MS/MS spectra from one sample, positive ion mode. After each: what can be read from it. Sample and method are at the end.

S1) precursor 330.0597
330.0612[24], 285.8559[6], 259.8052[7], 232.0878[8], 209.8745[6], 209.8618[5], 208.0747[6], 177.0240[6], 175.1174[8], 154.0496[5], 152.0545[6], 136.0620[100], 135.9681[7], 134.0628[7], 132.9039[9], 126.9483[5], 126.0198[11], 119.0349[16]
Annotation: The ion is C10H13N5O6P+. Confidence 0.92. Eluted at 1.6 min. Collision energy 15.
Peak assignments: 126.0198 C5H4NO3+; 330.0612 C10H13N5O6P+ precursor

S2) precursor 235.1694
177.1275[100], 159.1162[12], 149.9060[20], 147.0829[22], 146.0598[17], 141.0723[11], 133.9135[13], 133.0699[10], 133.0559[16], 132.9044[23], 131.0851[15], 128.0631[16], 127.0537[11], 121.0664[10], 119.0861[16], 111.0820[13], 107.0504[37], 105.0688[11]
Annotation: The ion is C15H23O2+. Confidence 0.96. Eluted at 2.7 min. Collision energy 15.
Peak assignments: 105.0688 C8H9+ (C7H14O2 lost); 107.0504 C7H7O+ (C8H16O lost); 111.0820 C7H11O+ (C8H12O lost); 119.0861 C9H11+ (C6H12O2 lost); 127.0537 C10H7+ (C5H16O2 lost); 131.0851 C10H11+ (C5H12O2 lost); 159.1162 C12H15+ (C3H8O2 lost); 177.1275 C12H17O+ (C3H6O lost)
Possible structures for C15H22O2 [M+H]+ (probability): Curcumenone, CC(=O)CCC1C2CC(=C(C)C)C(=O)CC12C 10%; other 90%

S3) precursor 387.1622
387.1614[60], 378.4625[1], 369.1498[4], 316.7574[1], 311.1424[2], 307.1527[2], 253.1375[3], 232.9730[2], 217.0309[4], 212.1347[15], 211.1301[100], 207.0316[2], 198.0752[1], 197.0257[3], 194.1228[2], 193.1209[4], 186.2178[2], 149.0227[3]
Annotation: C16H28NaO9+; most likely C16H28O9 as [M+Na]+. No structure assigned. Confidence 0.95. Eluted at 3.2 min. Collision energy 15.
Peak assignments: 211.1301 C10H20NaO3+ (C6H8O6 lost); 387.1614 C16H28NaO9+ precursor

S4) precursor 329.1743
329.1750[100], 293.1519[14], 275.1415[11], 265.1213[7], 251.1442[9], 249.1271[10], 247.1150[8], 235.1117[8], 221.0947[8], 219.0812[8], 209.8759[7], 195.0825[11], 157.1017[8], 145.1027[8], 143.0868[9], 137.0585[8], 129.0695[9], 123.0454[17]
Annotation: The ion is C20H25O4+. Confidence 0.90. Eluted at 5.9 min. Collision energy 15.
Peak assignments: 123.0454 C7H7O2+; 129.0695 C10H9+; 137.0585 C8H9O2+ (C12H16O2 lost); 143.0868 C11H11+ (C9H14O4 lost); 145.1027 C11H13+ (C9H12O4 lost); 157.1017 C12H13+ (C8H12O4 lost); 235.1117 C17H15O+ (C3H10O3 lost); 249.1271 C18H17O+ (C2H8O3 lost); 251.1442 C18H19O+ (C2H6O3 lost); 265.1213 C18H17O2+ (C2H8O2 lost); 275.1415 C20H19O+ (3 H2O lost); 293.1519 C20H21O2+ (2 H2O lost); 329.1750 C20H25O4+ precursor

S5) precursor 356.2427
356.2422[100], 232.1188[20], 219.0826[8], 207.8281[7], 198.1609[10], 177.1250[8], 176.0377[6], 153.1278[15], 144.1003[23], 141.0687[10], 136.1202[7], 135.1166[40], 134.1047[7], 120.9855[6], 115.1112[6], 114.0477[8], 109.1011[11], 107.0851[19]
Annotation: The ion is C19H34NO5+. This ion alone may not settle the call. Confidence 0.90. Eluted at 6.6 min. Collision energy 15.
Peak assignments: 107.0851 C8H11+; 109.1011 C8H13+; 115.1112 C7H15O+; 135.1166 C10H15+; 141.0687 C11H9+; 153.1278 C10H17O+; 232.1188 C10H18NO5+ (C9H16 lost); 356.2422 C19H34NO5+ precursor

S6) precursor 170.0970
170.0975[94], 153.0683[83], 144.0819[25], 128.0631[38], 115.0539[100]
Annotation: The ion is C12H12N+. Confidence 1.00. Eluted at 8.3 min. Collision energy 15.
Peak assignments: 115.0539 C9H7+ (C3H5N lost); 144.0819 C10H10N+ (C2H2 lost); 170.0975 C12H12N+ precursor

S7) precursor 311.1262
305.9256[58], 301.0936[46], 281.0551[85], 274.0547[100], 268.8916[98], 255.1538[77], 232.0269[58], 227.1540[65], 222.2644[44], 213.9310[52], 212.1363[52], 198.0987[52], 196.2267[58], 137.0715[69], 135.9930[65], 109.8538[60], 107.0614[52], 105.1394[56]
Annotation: Not annotated. Eluted at 11.4 min. Collision energy 15.

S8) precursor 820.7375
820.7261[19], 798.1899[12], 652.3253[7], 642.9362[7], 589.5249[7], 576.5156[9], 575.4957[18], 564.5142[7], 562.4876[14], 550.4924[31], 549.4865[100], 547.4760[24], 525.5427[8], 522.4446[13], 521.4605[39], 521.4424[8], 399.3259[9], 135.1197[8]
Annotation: Level 3: TG 48:2 | C51H94O6 | [M+NH4]+. Only the total of carbons and double bonds is known. Eluted at 11.9 min. Collision energy 15.
Peak assignments: 399.3259 C27H43O2+; 521.4605 C33H61O4+; 525.5427 C38H69+; 547.4760 C35H63O4+; 549.4865 C35H65O4+; 562.4876 C35H64NO4+; 576.5156 C33H70NO6+

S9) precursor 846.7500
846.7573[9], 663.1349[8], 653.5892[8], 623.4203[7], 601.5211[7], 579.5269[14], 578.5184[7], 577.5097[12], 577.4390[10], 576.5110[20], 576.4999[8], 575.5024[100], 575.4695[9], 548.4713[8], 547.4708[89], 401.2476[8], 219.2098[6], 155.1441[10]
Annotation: Level 3: TG 50:3 | C53H96O6 | [M+NH4]+. Sum composition; the individual chains are not resolved. Eluted at 11.9 min. Collision energy 15.
Peak assignments: 155.1441 C10H19O+; 219.2098 C16H27+; 547.4708 C35H63O4+; 575.4695 C36H63O5+; 575.5024 C37H67O4+; 576.4999 C36H66NO4+; 578.5184 C36H68NO4+; 601.5211 C39H69O4+; 846.7573 C53H100NO6+ precursor

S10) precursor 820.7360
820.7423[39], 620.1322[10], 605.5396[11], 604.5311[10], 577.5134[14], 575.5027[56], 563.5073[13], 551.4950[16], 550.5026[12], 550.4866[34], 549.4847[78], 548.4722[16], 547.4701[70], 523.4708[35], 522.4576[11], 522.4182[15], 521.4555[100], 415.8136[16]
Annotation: The ion is C51H98NO6+. Class: Glycerolipids. Confidence 0.99. Eluted at 12.8 min. Collision energy 15.
Peak assignments: 521.4555 C33H61O4+; 522.4182 C31H56NO5+; 523.4708 C33H63O4+; 547.4701 C35H63O4+; 549.4847 C35H65O4+; 563.5073 C36H67O4+; 575.5027 C37H67O4+; 604.5311 C38H70NO4+; 820.7423 C51H98NO6+ precursor

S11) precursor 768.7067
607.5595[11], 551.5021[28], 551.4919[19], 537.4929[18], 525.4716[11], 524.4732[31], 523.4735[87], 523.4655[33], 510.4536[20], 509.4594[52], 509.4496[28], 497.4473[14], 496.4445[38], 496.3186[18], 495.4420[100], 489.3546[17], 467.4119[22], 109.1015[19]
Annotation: Level 3: TG 44:0 | C47H90O6 | [M+NH4]+. Eluted at 13.1 min. Collision energy 15.
Peak assignments: 109.1015 C8H13+; 467.4119 C29H55O4+; 495.4420 C31H59O4+; 509.4594 C32H61O4+; 510.4536 C31H60NO4+; 523.4735 C33H63O4+; 537.4929 C34H65O4+; 551.5021 C35H67O4+

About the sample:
MS platform: Waters SYNAPT G2-S
